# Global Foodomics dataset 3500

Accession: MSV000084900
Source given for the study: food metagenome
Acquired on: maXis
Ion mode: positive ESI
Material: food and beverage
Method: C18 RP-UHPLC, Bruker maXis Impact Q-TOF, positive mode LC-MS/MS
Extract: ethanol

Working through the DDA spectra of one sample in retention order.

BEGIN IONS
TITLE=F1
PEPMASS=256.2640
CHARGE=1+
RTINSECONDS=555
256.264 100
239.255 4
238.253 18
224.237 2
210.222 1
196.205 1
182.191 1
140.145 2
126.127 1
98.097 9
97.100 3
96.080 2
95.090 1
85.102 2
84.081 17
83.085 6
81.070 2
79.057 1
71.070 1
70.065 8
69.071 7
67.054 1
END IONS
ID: Ion formula C16H34NO+; adduct and structure open. (p = 1.00).
Assigned peaks: 256.264 = C16H34NO+ precursor | 238.253 = C16H32N+ (H2O lost) | 224.237 = C15H30N+ (CH4O lost) | 210.222 = C14H28N+ (C2H6O lost) | 196.205 = C13H26N+ (C3H8O lost) | 182.191 = C12H24N+ (C4H10O lost) | 126.127 = C8H16N+ | 98.097 = C6H12N+ | 97.100 = C7H13+ | 96.080 = C6H10N+ | 85.102 = C6H13+ | 84.081 = C5H10N+ | 83.085 = C6H11+ | 81.070 = C6H9+ | 70.065 = C4H8N+ | 69.071 = C5H9+ | 67.054 = C5H7+

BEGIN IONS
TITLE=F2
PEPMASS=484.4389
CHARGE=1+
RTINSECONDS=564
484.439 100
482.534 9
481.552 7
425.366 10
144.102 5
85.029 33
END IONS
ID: Lipid: CAR 22:0 (C29H57NO4, [M+H]+).
Assigned peaks: 484.439 = C29H58NO4+ precursor | 144.102 = C7H14NO2+ | 85.029 = C4H5O2+

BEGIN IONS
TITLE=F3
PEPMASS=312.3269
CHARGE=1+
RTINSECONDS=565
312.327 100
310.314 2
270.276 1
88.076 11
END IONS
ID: Ion formula C20H42NO+; adduct and structure open. (p = 0.99).
Assigned peaks: 312.327 = C20H42NO+ precursor | 270.276 = C17H36NO+ (C3H6 lost) | 88.076 = C4H10NO+

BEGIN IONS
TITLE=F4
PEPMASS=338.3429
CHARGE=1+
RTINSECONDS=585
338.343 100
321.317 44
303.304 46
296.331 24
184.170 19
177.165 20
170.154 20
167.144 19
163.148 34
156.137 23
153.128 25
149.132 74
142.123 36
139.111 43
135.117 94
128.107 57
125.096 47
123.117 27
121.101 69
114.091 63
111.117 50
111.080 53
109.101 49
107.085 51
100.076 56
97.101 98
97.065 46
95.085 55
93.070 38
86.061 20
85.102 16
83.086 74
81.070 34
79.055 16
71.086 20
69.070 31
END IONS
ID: [M+H]+ of FA 22:1 amide, C22H43NO; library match, given at the level the spectrum supports.
Assigned peaks: 338.343 = C22H44NO+ precursor | 321.317 = C22H41O+ (NH3 lost) | 303.304 = C22H39+ (H2O + NH3 lost) | 184.170 = C11H22NO+ | 177.165 = C13H21+ | 170.154 = C10H20NO+ | 167.144 = C11H19O+ | 163.148 = C12H19+ | 156.137 = C9H18NO+ | 153.128 = C10H17O+ | 149.132 = C11H17+ | 142.123 = C8H16NO+ | 139.111 = C9H15O+ | 135.117 = C10H15+ | 128.107 = C7H14NO+ | 125.096 = C8H13O+ | 123.117 = C9H15+ | 121.101 = C9H13+ | 114.091 = C6H12NO+ | 111.117 = C8H15+ | 111.080 = C7H11O+ | 109.101 = C8H13+ | 107.085 = C8H11+ | 100.076 = C5H10NO+ | 97.101 = C7H13+ | 97.065 = C6H9O+ | 95.085 = C7H11+ | 93.070 = C7H9+ | 86.061 = C4H8NO+ | 85.102 = C6H13+ | 83.086 = C6H11+ | 81.070 = C6H9+ | 71.086 = C5H11+ | 69.070 = C5H9+

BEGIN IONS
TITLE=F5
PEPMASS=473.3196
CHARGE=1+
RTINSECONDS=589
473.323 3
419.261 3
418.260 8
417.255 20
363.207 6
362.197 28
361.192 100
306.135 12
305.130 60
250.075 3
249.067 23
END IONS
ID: Likely formula C29H45O3P ([M+H]+, ion C29H46O3P+). (p = 0.94).
Assigned peaks: 417.255 = C25H38O3P+ (C4H8 lost) | 363.207 = C21H32O3P+ | 361.192 = C21H30O3P+ | 305.130 = C17H22O3P+
Structure candidates for C29H45O3P [M+H]+, most likely first: CC(C)(C)c1ccc(OP(C)(=O)Oc2ccc(C(C)(C)C)cc2C(C)(C)C)c(C(C)(C)C)c1, p=25% | bis(2,4-ditert-butylphenyl) methyl phosphite, COP(Oc1ccc(C(C)(C)C)cc1C(C)(C)C)Oc1ccc(C(C)(C)C)cc1C(C)(C)C, p=14% | Cc1cc(C(C)(C)C)c(OP(O)Oc2ccc(C(C)(C)C)cc2C(C)(C)C)c(C(C)(C)C)c1, p=11% | not listed, p=50%

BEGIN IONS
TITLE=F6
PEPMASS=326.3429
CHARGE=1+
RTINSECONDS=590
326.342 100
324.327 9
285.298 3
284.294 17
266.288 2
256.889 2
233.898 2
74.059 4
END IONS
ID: Likely formula C21H43NO ([M+H]+, ion C21H44NO+). (p = 0.91).
Assigned peaks: 326.342 = C21H44NO+ precursor | 284.294 = C18H38NO+ (C3H6 lost) | 74.059 = C3H8NO+

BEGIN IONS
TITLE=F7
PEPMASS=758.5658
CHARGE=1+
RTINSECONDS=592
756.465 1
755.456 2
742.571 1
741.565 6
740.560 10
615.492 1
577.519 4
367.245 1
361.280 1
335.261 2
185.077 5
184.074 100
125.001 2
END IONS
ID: Lipid: PC 34:2 (C42H80NO8P, [M+H]+).
Assigned peaks: 740.560 = C42H79NO7P+ (H2O lost)

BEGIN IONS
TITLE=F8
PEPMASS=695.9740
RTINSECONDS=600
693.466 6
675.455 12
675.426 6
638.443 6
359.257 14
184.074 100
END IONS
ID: Not annotated.

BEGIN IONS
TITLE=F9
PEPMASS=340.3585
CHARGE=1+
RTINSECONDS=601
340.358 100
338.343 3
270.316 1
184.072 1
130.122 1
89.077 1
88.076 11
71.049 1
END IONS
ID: Likely formula C22H45NO ([M+H]+, ion C22H46NO+). (p = 0.97).
Assigned peaks: 340.358 = C22H46NO+ precursor | 270.316 = C18H40N+ (C4H6O lost) | 130.122 = C7H16NO+ | 88.076 = C4H10NO+ | 71.049 = C4H7O+
Structure candidates for C22H45NO [M+H]+, most likely first: N-octadecylbutanamide, CCCCCCCCCCCCCCCCCCNC(=O)CCC, p=11% | 4-octadecylmorpholine, CCCCCCCCCCCCCCCCCCN1CCOCC1, p=6% | 2-methyl-N-octadecylpropanamide, CCCCCCCCCCCCCCCCCCNC(=O)C(C)C, p=3% | not listed, p=80%

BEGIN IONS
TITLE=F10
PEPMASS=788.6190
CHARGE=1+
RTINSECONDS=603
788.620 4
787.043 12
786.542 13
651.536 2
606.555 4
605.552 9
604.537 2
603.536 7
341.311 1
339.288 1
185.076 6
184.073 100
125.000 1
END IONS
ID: Lipid: PC 36:1 (C44H86NO8P, [M+H]+).
Assigned peaks: 788.620 = C44H87NO8P+ precursor | 605.552 = C39H73O4+ | 603.536 = C39H71O4+

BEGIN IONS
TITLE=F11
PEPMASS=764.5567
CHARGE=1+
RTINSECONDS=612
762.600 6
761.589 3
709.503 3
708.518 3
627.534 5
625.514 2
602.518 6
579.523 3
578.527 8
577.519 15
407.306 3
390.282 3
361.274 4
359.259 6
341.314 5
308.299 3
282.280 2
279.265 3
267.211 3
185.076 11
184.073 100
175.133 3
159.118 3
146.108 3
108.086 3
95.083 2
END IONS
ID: ether phosphatidylcholine; PC O-36:6; C44H78NO7P; [M+H]+.
Assigned peaks: 627.534 = C41H71O4+ | 577.519 = C37H69O4+ | 359.259 = C23H35O3+

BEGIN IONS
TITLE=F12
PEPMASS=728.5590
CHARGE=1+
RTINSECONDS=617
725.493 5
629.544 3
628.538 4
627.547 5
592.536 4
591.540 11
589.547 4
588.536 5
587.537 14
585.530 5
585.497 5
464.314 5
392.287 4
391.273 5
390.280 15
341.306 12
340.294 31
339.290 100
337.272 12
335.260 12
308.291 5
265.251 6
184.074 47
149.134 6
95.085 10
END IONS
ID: Ion formula C41H79NO7P+; adduct and structure open. Class: Glycerophospholipids. (p = 0.99).
Assigned peaks: 627.547 = C38H76O4P+ | 588.536 = C38H70NO3+ | 587.537 = C39H71O3+ | 585.497 = C35H70O4P+ | 464.314 = C23H47NO6P+ | 390.280 = C27H36NO+ | 341.306 = C21H41O3+ | 339.290 = C21H39O3+ | 337.272 = C21H37O3+ | 265.251 = C18H33O+ | 95.085 = C7H11+

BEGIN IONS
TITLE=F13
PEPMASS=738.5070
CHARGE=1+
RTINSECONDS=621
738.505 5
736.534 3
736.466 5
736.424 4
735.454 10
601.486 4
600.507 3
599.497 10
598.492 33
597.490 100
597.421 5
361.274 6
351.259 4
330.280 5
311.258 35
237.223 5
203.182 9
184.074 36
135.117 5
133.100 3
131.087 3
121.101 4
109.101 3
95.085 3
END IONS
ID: Ion formula C41H73NO8P+; adduct and structure open. (p = 1.00).
Assigned peaks: 738.505 = C41H73NO8P+ precursor | 597.490 = C39H65O4+ | 361.274 = C23H37O3+ | 330.280 = C22H36NO+ | 311.258 = C19H35O3+ | 135.117 = C10H15+ | 121.101 = C9H13+

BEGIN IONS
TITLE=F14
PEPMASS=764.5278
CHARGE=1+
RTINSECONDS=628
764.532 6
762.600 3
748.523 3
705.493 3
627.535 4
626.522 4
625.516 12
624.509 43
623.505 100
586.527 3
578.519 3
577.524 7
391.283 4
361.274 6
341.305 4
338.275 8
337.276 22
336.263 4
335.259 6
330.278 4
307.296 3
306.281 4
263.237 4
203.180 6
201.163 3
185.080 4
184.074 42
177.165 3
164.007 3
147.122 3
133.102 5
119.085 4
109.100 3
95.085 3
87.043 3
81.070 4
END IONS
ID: Ion formula C43H75NO8P+; adduct and structure open. Class: Glycerophospholipids. (p = 1.00).
Assigned peaks: 627.535 = C41H71O4+ | 625.516 = C41H69O4+ | 623.505 = C41H67O4+ | 361.274 = C23H37O3+ | 330.278 = C22H36NO+ | 263.237 = C18H31O+ | 203.180 = C15H23+ | 133.102 = C10H13+ | 119.085 = C9H11+ | 81.070 = C6H9+

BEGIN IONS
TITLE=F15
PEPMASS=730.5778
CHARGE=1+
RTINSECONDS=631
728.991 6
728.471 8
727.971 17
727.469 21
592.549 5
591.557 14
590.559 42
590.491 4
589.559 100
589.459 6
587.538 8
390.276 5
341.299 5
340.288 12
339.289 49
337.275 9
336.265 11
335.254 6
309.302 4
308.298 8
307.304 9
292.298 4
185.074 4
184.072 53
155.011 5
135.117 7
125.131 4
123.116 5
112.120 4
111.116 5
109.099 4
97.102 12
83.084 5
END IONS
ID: Ion formula C41H81NO7P+; adduct and structure open. (p = 0.99).
Assigned peaks: 590.559 = C35H77NO3P+ | 590.491 = C33H69NO5P+ | 589.559 = C39H73O3+ | 589.459 = C33H66O6P+ | 587.538 = C39H71O3+ | 339.289 = C21H39O3+ | 337.275 = C21H37O3+ | 335.254 = C21H35O3+ | 135.117 = C10H15+ | 123.116 = C9H15+ | 111.116 = C8H15+ | 97.102 = C7H13+ | 83.084 = C6H11+

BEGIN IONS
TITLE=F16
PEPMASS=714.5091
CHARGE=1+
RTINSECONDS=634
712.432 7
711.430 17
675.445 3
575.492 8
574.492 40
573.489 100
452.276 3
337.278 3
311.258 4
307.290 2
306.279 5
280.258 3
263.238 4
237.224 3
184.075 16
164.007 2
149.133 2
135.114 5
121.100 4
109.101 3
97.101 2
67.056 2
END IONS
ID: Ion formula C39H73NO8P+; adduct and structure open. Class: Glycerophospholipids. (p = 1.00).
Assigned peaks: 573.489 = C37H65O4+ | 306.279 = C20H36NO+ | 263.238 = C18H31O+

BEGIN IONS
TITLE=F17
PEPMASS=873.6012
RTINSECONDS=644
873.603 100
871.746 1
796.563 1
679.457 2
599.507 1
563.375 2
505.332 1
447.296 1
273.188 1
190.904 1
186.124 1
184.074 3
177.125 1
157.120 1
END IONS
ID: No confident match or formula.

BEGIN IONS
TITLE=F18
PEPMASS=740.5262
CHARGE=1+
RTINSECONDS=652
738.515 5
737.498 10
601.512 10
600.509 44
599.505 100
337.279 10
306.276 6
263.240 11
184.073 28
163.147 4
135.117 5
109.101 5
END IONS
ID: Ion formula C41H75NO8P+; adduct and structure open. (p = 1.00).
Assigned peaks: 599.505 = C39H67O4+ | 306.276 = C20H36NO+ | 163.147 = C12H19+ | 135.117 = C10H15+ | 109.101 = C8H13+
